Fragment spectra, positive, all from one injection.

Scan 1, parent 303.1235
207.0645; 1000 "C11H11O4+ loss of C6H8O" | 303.1241; 255 "precursor" | 275.1227; 195 | 301.1666; 172 | 159.0447; 133 "C10H7O2+" | 212.9579; 117 | 157.1019; 101 "C12H13+" | 242.1733; 89 | 180.9113; 85 | 195.0669; 85
Annotation: The ion is C17H19O5+. Likely class: Isocoumarans. Retention 3.6 min.
Ranked candidates for C17H20O6 [M+H-H2O]+: mycophenolic acid, COc1c(C)c2c(c(O)c1CC=C(C)CCC(=O)O)C(=O)OC2 30%; COc1c(CC=C(C)CCC(=O)O)c(O)c(C)c2c1C(=O)OC2 7%; other 63%

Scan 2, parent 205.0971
188.0706; 1000 "C11H10NO2+ loss of NH3" | 146.0610; 316 "C9H8NO+ loss of C2H5NO" | 144.0802; 119 "C10H10N+ loss of CH3NO2" | 118.0640; 108 | 189.0744; 88 | 205.0960; 82 "precursor" | 159.0918; 70 "C10H11N2+ loss of CH2O2" | 170.0614; 38
Annotation: Tryptophan, C11H12N2O2, [M+H]+, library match (level 2). SMILES NC(Cc1c[nH]c2ccccc12)C(=O)O The isomer O=C(O)CNCc1c[nH]c2ccccc12 fits about as well. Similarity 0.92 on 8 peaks. Retention 2.1 min.

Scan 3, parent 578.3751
578.3755; 1000 "precursor" | 561.3500; 315 "C25H53O13+ loss of NH3" | 89.0604; 127 "C4H9O2+" | 133.0847; 120 | 562.3535; 113 | 147.1021; 102 "C7H15O3+" | 103.0758; 100 "C5H11O2+" | 265.1652; 42 "C12H25O6+" | 309.1909; 37 "C14H29O7+" | 221.1380; 32 "C10H21O5+"
Annotation: C25H56NO13+; most likely C25H52O13 as [M+NH4]+. No structure assigned. Retention 3.3 min.
Ranked candidates for C25H52O13 [M+NH4]+: COCCOCCOCCOCCOCCOCCOCCOCCOCCOCCOCCOCCO 53%; other 47%

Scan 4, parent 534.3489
534.3494; 1000 "precursor" | 517.3204; 389 "C23H49O12+ loss of NH3" | 103.0764; 186 "C5H11O2+" | 89.0604; 153 "C4H9O2+" | 133.0858; 147 "C6H13O3+" | 147.1008; 113 | 518.3288; 102 | 177.1118; 76 "C8H17O4+" | 394.1891; 49 | 516.2244; 45
Annotation: C23H52NO12+; most likely C23H48O12 as [M+NH4]+. No structure assigned. Retention 3.2 min.
Ranked candidates for C23H48O12 [M+NH4]+: COCCOCCOCCOCCOCCOCCOCCOCCOCCOCCOCCO 53%; other 47%

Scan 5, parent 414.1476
414.1487; 1000 "precursor" | 221.1084; 717 | 366.1806; 218 "C21H24N3O3+ loss of OS" | 247.1225; 134 "C17H15N2+" | 222.1138; 133 | 269.0740; 91 "C15H13N2OS+" | 178.0677; 67 | 172.0976; 41 "C8H14NO3+" | 196.0756; 33 | 367.1825; 27
Annotation: Level 3: related to the [M+H]+ ion of Quetiapine Sulfoxide, [O-][S+]1c2ccccc2N=C(N2CCN(CCOCCO)CC2)c2ccccc21, with +O -H2 (+13.9793 Da). Ion C21H24N3O4S+, neutral C21H23N3O4S. The formula is firmer than the structure. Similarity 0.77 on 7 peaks. Retention 3.3 min.

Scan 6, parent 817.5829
355.2642; 1000 "C24H35O2+" | 373.2755; 647 "C24H37O3+" | 817.5845; 332 "precursor" | 356.2687; 262 | 374.2766; 232 | 213.1641; 84 "C16H21+" | 391.2848; 78 "C24H39O4+" | 245.1485; 59 | 800.5607; 51 | 375.2844; 47
Annotation: The ion is C48H81O10+. Retention 4.8 min.
Ranked candidates for C24H40O5 [2M+H]+: cholic acid, CC(CCC(=O)O)C1CCC2C3C(O)CC4CC(O)CCC4(C)C3CC(O)C12C 30%; other 70%

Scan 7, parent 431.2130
316.1531; 1000 | 298.1393; 834 "C13H20N3O5+" | 116.0696; 464 | 431.2173; 428 "precursor" | 199.0678; 232 | 215.1380; 219 | 429.1577; 219 | 189.0877; 194 "C7H13N2O4+" | 317.1541; 189 | 271.1280; 151 "C12H19N2O5+"
Annotation: C18H31N4O8+; most likely C18H30N4O8 as [M+H]+. No structure assigned. Likely class: Carboxylic acids and derivatives. Retention 2.3 min.

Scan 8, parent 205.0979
188.0714; 1000 "C11H10NO2+ loss of NH3" | 146.0609; 509 "C9H8NO+ loss of C2H5NO" | 205.0969; 164 "precursor" | 144.0814; 130 "C10H10N+ loss of CH3NO2" | 118.0646; 94 "C8H8N+ loss of C3H5NO2" | 132.0818; 94 "C9H10N+ loss of C2H3NO2" | 143.0724; 79 | 159.0904; 60 | 142.0655; 53 "C10H8N+ loss of CH5NO2" | 147.0648; 52
Annotation: Level 2: Tryptophan | C11H12N2O2 | [M+H]+ | NC(Cc1c[nH]c2ccccc12)C(=O)O Alternative with the same formula: O=C(O)CNCc1c[nH]c2ccccc12. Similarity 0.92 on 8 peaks. Retention 2.0 min.

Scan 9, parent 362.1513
362.1509; 1000 "precursor" | 318.1614; 477 "C17H21FN3O2+ loss of CO2" | 261.1041; 428 | 319.1653; 79 | 221.0724; 66 "C11H10FN2O2+" | 262.1067; 66 | 219.0562; 49 "C11H8FN2O2+" | 205.0435; 28 | 316.1445; 17 "C17H19FN3O2+ loss of CH2O2" | 247.0858; 17 "C16H11N2O+"
Annotation: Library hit: Levofloxacin; C18H20FN3O4; [M+H]+; CC1COc2c(N3CCN(C)CC3)c(F)cc3c(=O)c(C(=O)O)cn1c23. Retention 2.8 min.

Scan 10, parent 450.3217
414.3000; 1000 "C26H40NO3+ loss of 2 H2O" | 432.3098; 294 "C26H42NO4+ loss of H2O" | 415.3043; 262 | 433.3146; 104 | 339.2678; 91 "C24H35O+" | 201.1650; 55 "C15H21+" | 416.3041; 38 | 175.1491; 33 "C13H19+" | 321.2580; 33 "C24H33+" | 177.1317; 33
Annotation: Glycoursodeoxycholic acid, C26H43NO5, [M+H]+, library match (level 2). SMILES O=C(CCC(C)C1CCC2C3C(O)CC4CC(O)CCC4(C)C3CCC12C)NCC(=O)O Alternative with the same formula: Glycohyodeoxycholic acid (CC(CCC(=O)NCC(=O)O)C1CCC2C3CC(O)C4CC(O)CCC4(C)C3CCC12C). Retention 4.9 min.

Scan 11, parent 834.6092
355.2640; 1000 "C24H35O2+" | 431.2775; 651 "C26H39O5+" | 373.2741; 616 "C24H37O3+" | 426.3208; 518 "C24H44NO5+" | 817.5865; 243 "C48H81O10+ loss of NH3" | 356.2662; 210 | 427.3259; 179 | 374.2755; 160 | 818.5824; 119 "C47H80NO10+ loss of CH4" | 337.2561; 78
Annotation: The ion is C48H84NO10+. Retention 4.8 min.

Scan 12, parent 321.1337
207.0654; 1000 "C11H11O4+" | 303.1230; 234 "C17H19O5+ loss of H2O" | 159.0454; 228 | 321.1336; 166 "precursor" | 208.0679; 155 | 177.0544; 150 "C10H9O3+" | 275.1281; 142 "C16H19O4+ loss of CH2O2" | 195.0636; 76 | 285.1146; 41
Annotation: Best ion formula, uncertain: C17H21O6+. Another ion of the same compound would help confirm this. Retention 4.5 min.

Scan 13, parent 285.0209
156.0110; 1000 "C6H6NO2S+" | 285.0215; 588 "precursor" | 108.0443; 109 "C6H6NO+" | 92.0481; 108 | 157.0166; 72
Annotation: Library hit: Sulfachloropyridazine; C10H9ClN4O2S; [M+H]+; Nc1ccc(S(=O)(=O)Nc2ccc(Cl)nn2)cc1. Ambiguous: Sulfaclozine (Nc1ccc(S(=O)(=O)Nc2cncc(Cl)n2)cc1) fits too. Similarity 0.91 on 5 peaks. Retention 3.0 min.

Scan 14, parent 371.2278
133.0858; 1000 "C6H13O3+" | 371.2282; 901 "precursor" | 89.0597; 850 "C4H9O2+" | 177.1118; 528 "C8H17O4+" | 221.1386; 131 "C10H21O5+" | 283.1752; 100 "C12H27O7+ loss of C4H8O2" | 327.2021; 93 "C14H31O8+ loss of C2H4O" | 134.0870; 63 | 239.1492; 51 "C10H23O6+" | 90.0628; 40
Annotation: The ion is C16H35O9+. Retention 2.7 min.

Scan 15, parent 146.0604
118.0653; 1000 "C8H8N+ loss of CO" | 146.0599; 708 "precursor" | 117.0555; 133 | 119.0691; 104 | 117.9589; 77 | 104.0125; 72 | 135.0086; 72
Annotation: The ion is C9H8NO+. May be an in-source fragment. Retention 2.1 min.

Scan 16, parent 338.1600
207.0650; 1000 "C11H11O4+" | 321.1329; 445 "C17H21O6+ loss of NH3" | 303.1231; 381 "C17H19O5+ loss of H2O + NH3" | 159.0444; 186 "C10H7O2+" | 177.0538; 117 | 322.1369; 89 | 275.1277; 82 "C16H19O4+ loss of CH5NO2" | 208.0710; 77 | 283.0777; 59 | 304.1268; 56
Annotation: Level 3: C17H20O6 | [M+NH4]+ | mycophenolic acid or isomer | COc1c(C)c2c(c(O)c1CC=C(C)CCC(=O)O)C(=O)OC2. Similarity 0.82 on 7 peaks. Retention 4.5 min.

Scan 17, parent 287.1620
191.1040; 1000 "C8H11N6+ from *n1cnc2c(NC3CC3)nc(N)nc21" | 287.1617; 746 "precursor" | 150.0673; 97 "C7H8N3O+" | 192.1084; 89 | 174.0766; 62 | 79.0539; 36
Annotation: abacavir, C14H18N6O, [M+H]+, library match (level 2). SMILES n1cn(C2C=CC(CO)C2)c2nc(N)nc(NC3CC3)c12. Retention 2.5 min.

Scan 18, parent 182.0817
165.0543; 1000 "C9H9O3+ loss of NH3" | 136.0759; 969 "C8H10NO+ loss of CH2O2" | 182.0813; 722 "precursor" | 123.0447; 368 "C7H7O2+ loss of C2H5NO" | 147.0446; 155 "C9H7O2+ loss of H2O + NH3" | 119.0492; 132 "C8H7O+ loss of CH5NO2" | 141.9602; 65 | 91.0537; 52 "C7H7+ loss of C2H5NO3" | 166.0576; 46 | 137.0791; 45
Annotation: Level 2: Tyrosine | C9H11NO3 | [M+H]+ | NC(Cc1ccc(O)cc1)C(=O)O. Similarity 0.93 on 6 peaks. Retention 0.6 min.

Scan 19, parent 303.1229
207.0654; 1000 "C11H11O4+ loss of C6H8O" | 159.0442; 218 "C10H7O2+" | 303.1227; 169 "precursor" | 275.1278; 142 "C16H19O4+ loss of CO" | 208.0691; 134 | 177.0546; 129 "C10H9O3+" | 195.0642; 76 | 285.1134; 43 "C17H17O4+ loss of H2O" | 276.1326; 31
Annotation: The ion is C17H19O5+. Likely class: Isocoumarans. Retention 4.5 min.

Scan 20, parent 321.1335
207.0653; 1000 "C11H11O4+ from *Cc1c(O)c2c(c(C)c1OC)COC2=O" | 159.0444; 233 "C10H7O2+" | 303.1227; 219 "C17H19O5+ loss of H2O" | 321.1332; 160 "precursor" | 208.0687; 127 | 275.1281; 122 "C16H19O4+ loss of CH2O2" | 177.0550; 111 "C10H9O3+" | 195.0660; 48 "C10H11O4+ from *c1c(O)c2c(c(C)c1OC)COC2=O" | 304.1256; 37 | 285.1124; 30 "C17H17O4+ loss of 2 H2O"
Annotation: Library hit: mycophenolic acid; C17H20O6; [M+H]+; COc1c(C)c2c(c(O)c1CC=C(C)CCC(=O)O)C(=O)OC2. Co-elutes with scan 16, which gives this ion as a fragment: possibly formed in the source. Retention 4.5 min.

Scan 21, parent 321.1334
207.0648; 1000 "C11H11O4+ from *Cc1c(O)c2c(c(C)c1OC)COC2=O" | 321.1344; 398 "precursor" | 303.1233; 332 "C17H19O5+ loss of H2O" | 275.1281; 208 "C16H19O4+ loss of CH2O2" | 208.0683; 177 | 159.0439; 173 "C10H7O2+" | 304.1220; 80 | 177.0573; 71 | 195.0637; 68 | 285.1090; 35
Annotation: Neutral formula C17H20O6 ([M+H]+); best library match mycophenolic acid, SMILES COc1c(C)c2c(c(O)c1CC=C(C)CCC(=O)O)C(=O)OC2. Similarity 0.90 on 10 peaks. Retention 3.5 min.

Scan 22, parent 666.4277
666.4280; 1000 "precursor" | 649.4018; 184 "C29H61O15+ loss of NH3" | 103.0758; 122 "C5H11O2+" | 147.1020; 107 "C7H15O3+" | 133.0863; 83 "C6H13O3+" | 89.0599; 74 "C4H9O2+" | 650.3997; 69 "C28H60NO15+ loss of CH4" | 177.1092; 43 | 117.0914; 33 "C6H13O2+" | 191.1331; 33
Annotation: The ion is C29H64NO15+. Likely class: Organooxygen compounds. Retention 3.4 min.

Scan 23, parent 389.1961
371.1838; 1000 "C22H27O5+ loss of H2O" | 161.0963; 609 "C11H13O+" | 353.1735; 252 "C22H25O4+ loss of 2 H2O" | 187.1126; 193 "C13H15O+" | 135.0806; 184 "C9H11O+" | 372.1891; 163 | 185.0983; 158 | 253.1598; 130 "C18H21O+" | 211.1117; 111 "C15H15O+" | 159.0803; 105 "C11H11O+"
Annotation: C22H29O6+; most likely C22H28O6 as [M+H]+. No structure assigned. Retention 3.9 min.
Ranked candidates for C22H28O6 [M+H]+: CC1CC2C(C(O)CC3(C)C2CCC3(O)C(=O)C(=O)O)C2(C)C=CC(=O)C=C12 (in silico) 16%; other 84%

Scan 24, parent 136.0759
136.0759; 1000 "precursor" | 91.0538; 246 "C7H7+ loss of CH3NO" | 119.0503; 92 "C8H7O+ loss of NH3" | 116.0705; 90 | 109.0597; 55
Annotation: The ion is C8H10NO+. May be an in-source fragment. Retention 0.6 min.

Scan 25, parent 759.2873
759.2894; 1000 "precursor" | 583.2562; 396 "C33H35N4O6+" | 297.1237; 355 "C17H17N2O3+" | 584.2587; 140 | 741.2732; 51 | 742.2838; 48 "C39H42N4O11+•" | 339.1339; 45 "C19H19N2O4+" | 473.1586; 39 | 298.1297; 39 | 585.2610; 32
Annotation: C39H43N4O12+; most likely C39H42N4O12 as [M+H]+. No structure assigned. Retention 4.4 min.

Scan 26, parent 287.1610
191.1047; 1000 "C8H11N6+ from *n1cnc2c(NC3CC3)nc(N)nc21" | 287.1616; 797 "precursor" | 192.1059; 89 | 174.0777; 56 "C8H8N5+" | 134.0471; 45 "C5H4N5+"
Annotation: [M+H]+ of abacavir (C14H18N6O); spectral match. Nc1nc(NC2CC2)c2ncn(C3C=CC(CO)C3)c2n1. Retention 2.6 min.

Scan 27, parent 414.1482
221.1079; 1000 "C15H13N2+" | 414.1476; 978 "precursor" | 366.1823; 240 "C21H24N3O3+ loss of OS" | 222.1107; 197 | 247.1236; 172 "C17H15N2+" | 172.0984; 79 | 177.0560; 72 | 269.0739; 68 "C15H13N2OS+" | 367.1816; 62 | 178.0636; 60
Annotation: C21H24N3O4S+; most likely C21H23N3O4S as [M+H]+. No structure assigned. Retention 3.3 min.
Ranked candidates for C21H23N3O4S [M+H]+: O=C(O)COCCN1CCN(C2=Nc3ccccc3S(=O)c3ccccc32)CC1 (in silico) 20%; other 80%

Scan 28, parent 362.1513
362.1512; 1000 "precursor" | 318.1607; 450 "C17H21FN3O2+ loss of CO2" | 261.1039; 372 | 319.1641; 100 | 221.0714; 60 "C11H10FN2O2+" | 262.1066; 50 | 219.0583; 47 | 179.0361; 29 | 316.1475; 27 "C17H19FN3O2+ loss of CH2O2" | 247.0892; 26 "C13H12FN2O2+"
Annotation: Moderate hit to Levofloxacin, CC1COc2c(N3CCN(C)CC3)c(F)cc3c(=O)c(C(=O)O)cn1c23; C18H20FN3O4 as [M+H]+. The formula is firmer than the structure. Retention 2.8 min.

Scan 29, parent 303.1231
207.0653; 1000 "C11H11O4+ loss of C6H8O" | 159.0451; 237 "C10H7O2+" | 275.1270; 148 "C16H19O4+ loss of CO" | 303.1227; 127 "precursor" | 208.0692; 123 | 177.0558; 111 "C10H9O3+" | 195.0658; 74 "C10H11O4+" | 285.1139; 36
Annotation: The ion is C17H19O5+. Likely class: Isocoumarans. Retention 4.5 min.

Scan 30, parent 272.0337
156.0113; 1000 "C6H6NO2S+" | 92.0499; 146 "C6H6N+" | 108.0443; 120 "C6H6NO+" | 116.0268; 73 | 272.0363; 59 "precursor" | 157.0163; 56 | 158.0088; 43 "C5H4NO5+"
Annotation: Formula only (level 4): C9H9N3O5S, [M+H]+. Retention 2.8 min.

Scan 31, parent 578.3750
578.3746; 1000 "precursor" | 561.3499; 218 "C25H53O13+ loss of NH3" | 147.1020; 128 "C7H15O3+" | 89.0593; 126 "C4H9O2+" | 103.0749; 97 "C5H11O2+" | 133.0852; 95 "C6H13O3+" | 562.3552; 76 | 177.1132; 74 "C8H17O4+" | 191.1253; 26 | 473.2780; 26
Annotation: C25H56NO13+; most likely C25H52O13 as [M+NH4]+. No structure assigned. Likely class: Organooxygen compounds. Retention 3.3 min.
Ranked candidates for C25H52O13 [M+NH4]+: COCCOCCOCCOCCOCCOCCOCCOCCOCCOCCOCCOCCO 53%; other 47%

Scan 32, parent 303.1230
207.0650; 1000 "C11H11O4+ loss of C6H8O" | 159.0443; 192 "C10H7O2+" | 303.1219; 159 "precursor" | 177.0549; 123 "C10H9O3+" | 275.1289; 122 "C16H19O4+ loss of CO" | 208.0709; 85 | 195.0659; 60 "C10H11O4+" | 285.1111; 56 "C17H17O4+ loss of H2O" | 276.1329; 31
Annotation: The ion is C17H19O5+. Retention 4.5 min.

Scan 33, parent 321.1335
207.0654; 1000 "C11H11O4+ from *Cc1c(O)c2c(c(C)c1OC)COC2=O" | 303.1228; 353 "C17H19O5+ loss of H2O" | 321.1332; 297 "precursor" | 159.0448; 192 "C10H7O2+" | 275.1281; 176 "C16H19O4+ loss of CH2O2" | 208.0692; 118 | 177.0551; 98 "C10H9O3+" | 304.1259; 73 | 195.0652; 53 "C10H11O4+ from *c1c(O)c2c(c(C)c1OC)COC2=O" | 276.1299; 37
Annotation: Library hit: mycophenolic acid; C17H20O6; [M+H]+; COc1c(C)c2c(c(O)c1CC=C(C)CCC(=O)O)C(=O)OC2. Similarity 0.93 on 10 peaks. Retention 4.5 min.

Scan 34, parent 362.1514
362.1514; 1000 "precursor" | 318.1617; 500 "C17H21FN3O2+ loss of CO2" | 261.1039; 427 | 319.1649; 81 | 262.1070; 62 | 221.0727; 51 "C11H10FN2O2+" | 219.0579; 39 "C11H8FN2O2+" | 316.1459; 30 "C17H19FN3O2+ loss of CH2O2" | 205.0783; 22 "C11H10FN2O+" | 205.0412; 20 "C10H6FN2O2+"
Annotation: [M+H]+ of Levofloxacin (C18H20FN3O4); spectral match. CC1COc2c(N3CCN(C)CC3)c(F)cc3c(=O)c(C(=O)O)cn1c23. Retention 2.8 min.

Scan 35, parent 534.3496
534.3466; 1000 "precursor" | 517.3214; 521 "C23H49O12+ loss of NH3" | 147.1015; 188 "C7H15O3+" | 89.0598; 136 "C4H9O2+" | 518.3231; 128 | 103.0766; 113 | 133.0858; 113 "C6H13O3+" | 177.1152; 69 "C11H15NO+•" | 406.0911; 64 | 221.1406; 50
Annotation: C23H52NO12+; most likely C23H48O12 as [M+NH4]+. No structure assigned. Likely class: Organooxygen compounds. Retention 3.2 min.
Ranked candidates for C23H48O12 [M+NH4]+: COCCOCCOCCOCCOCCOCCOCCOCCOCCOCCOCCO 53%; other 47%

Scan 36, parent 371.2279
89.0602; 1000 "C4H9O2+" | 371.2268; 924 "precursor" | 133.0864; 921 "C6H13O3+" | 177.1124; 604 "C8H17O4+" | 134.0896; 156 | 221.1376; 145 "C10H21O5+" | 90.0630; 136 | 283.1752; 132 "C12H27O7+ loss of C4H8O2" | 327.2010; 105 "C14H31O8+ loss of C2H4O" | 178.1161; 89
Annotation: The ion is C16H35O9+. Retention 2.7 min.

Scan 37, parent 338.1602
207.0655; 1000 "C11H11O4+" | 303.1233; 364 "C17H19O5+ loss of H2O + NH3" | 321.1338; 352 "C17H21O6+ loss of NH3" | 159.0441; 153 "C10H7O2+" | 275.1251; 124 | 208.0685; 113 | 235.0470; 71 | 177.0535; 64 | 322.1363; 62 | 304.1299; 57
Annotation: Tentative: mycophenolic acid (C17H20O6, [M+NH4]+), COc1c(C)c2c(c(O)c1CC=C(C)CCC(=O)O)C(=O)OC2, or a close isomer. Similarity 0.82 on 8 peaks. Retention 4.5 min.

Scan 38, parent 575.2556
575.2543; 1000 "precursor" | 440.2214; 697 | 250.1047; 309 | 292.1513; 219 "C20H19FN+" | 441.2279; 181 "C26H33O6+" | 177.1140; 168 | 251.1127; 140 | 276.1211; 134 | 466.2016; 106 | 422.2147; 104 "C26H29FNO3+"
Annotation: [M+H]+ of C33H35FN2O6: para-Hydroxyatorvastatin, CC(C)c1c(C(=O)Nc2ccc(O)cc2)c(-c2ccccc2)c(-c2ccc(F)cc2)n1CCC(O)CC(O)CC(=O)O, or an isomer much like it. Retention 4.6 min.
Ranked candidates for C33H35FN2O6 [M+H]+: para-Hydroxyatorvastatin, CC(C)c1c(C(=O)Nc2ccc(O)cc2)c(-c2ccccc2)c(-c2ccc(F)cc2)n1CCC(O)CC(O)CC(=O)O 43%; ortho-Hydroxyatorvastatin, CC(C)c1c(C(=O)Nc2ccccc2O)c(-c2ccccc2)c(-c2ccc(F)cc2)n1CCC(O)CC(O)CC(=O)O 12%; other 45%

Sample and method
Organism: Homo sapiens
MS platform: maXis impact HD
Preparation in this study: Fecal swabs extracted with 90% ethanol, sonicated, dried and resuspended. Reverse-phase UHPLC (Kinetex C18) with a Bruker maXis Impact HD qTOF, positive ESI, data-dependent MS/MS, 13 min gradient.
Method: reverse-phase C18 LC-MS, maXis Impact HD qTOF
Extract: 90% ethanol-water
Material: stool (fecal swab)
Data set: American Gut Phase 1 - Metabolomics
